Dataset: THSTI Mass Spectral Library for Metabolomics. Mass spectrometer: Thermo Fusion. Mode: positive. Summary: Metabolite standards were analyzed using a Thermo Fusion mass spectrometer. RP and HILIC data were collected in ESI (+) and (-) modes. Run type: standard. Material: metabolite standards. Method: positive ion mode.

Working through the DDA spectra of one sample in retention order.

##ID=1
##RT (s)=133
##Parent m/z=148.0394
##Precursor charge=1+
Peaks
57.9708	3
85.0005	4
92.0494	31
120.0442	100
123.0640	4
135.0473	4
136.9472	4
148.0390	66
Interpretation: The ion is C8H6NO2+.
Assigned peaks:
  148.0390 precursor
  120.0442 C7H6NO+ (loss of CO)
  92.0494 C6H6N+ (loss of C2O2)

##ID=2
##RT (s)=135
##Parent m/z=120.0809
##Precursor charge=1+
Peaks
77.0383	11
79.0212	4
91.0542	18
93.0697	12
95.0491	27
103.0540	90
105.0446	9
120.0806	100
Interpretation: The ion is C8H10N+.
Assigned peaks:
  120.0806 precursor
  103.0540 C8H7+ (loss of NH3)
  93.0697 C7H9+ (loss of HCN)
  91.0542 C7H7+ (loss of CH3N)
  77.0383 C6H5+ (loss of C2H5N)

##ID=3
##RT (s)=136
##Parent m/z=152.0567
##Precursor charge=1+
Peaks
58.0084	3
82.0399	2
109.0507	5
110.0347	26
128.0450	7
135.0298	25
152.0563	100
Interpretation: The ion is C5H6N5O+.
Assigned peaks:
  152.0563 precursor
  135.0298 C5H3N4O+ (loss of NH3)
  110.0347 C4H4N3O+ (loss of CH2N2)
  109.0507 C4H5N4+ (loss of HNCO)
  82.0399 C3H4N3+ (loss of C2H2N2O)

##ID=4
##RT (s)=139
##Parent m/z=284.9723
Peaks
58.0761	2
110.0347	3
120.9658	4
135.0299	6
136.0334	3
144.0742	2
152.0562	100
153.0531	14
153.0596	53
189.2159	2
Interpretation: No annotation.

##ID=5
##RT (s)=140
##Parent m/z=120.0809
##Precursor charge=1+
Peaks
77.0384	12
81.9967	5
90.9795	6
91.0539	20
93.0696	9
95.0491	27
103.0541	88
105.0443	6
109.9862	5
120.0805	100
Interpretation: The ion is C8H10N+.
Assigned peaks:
  120.0805 precursor
  103.0541 C8H7+ (loss of NH3)
  93.0696 C7H9+ (loss of HCN)
  91.0539 C7H7+ (loss of CH3N)
  77.0384 C6H5+ (loss of C2H5N)
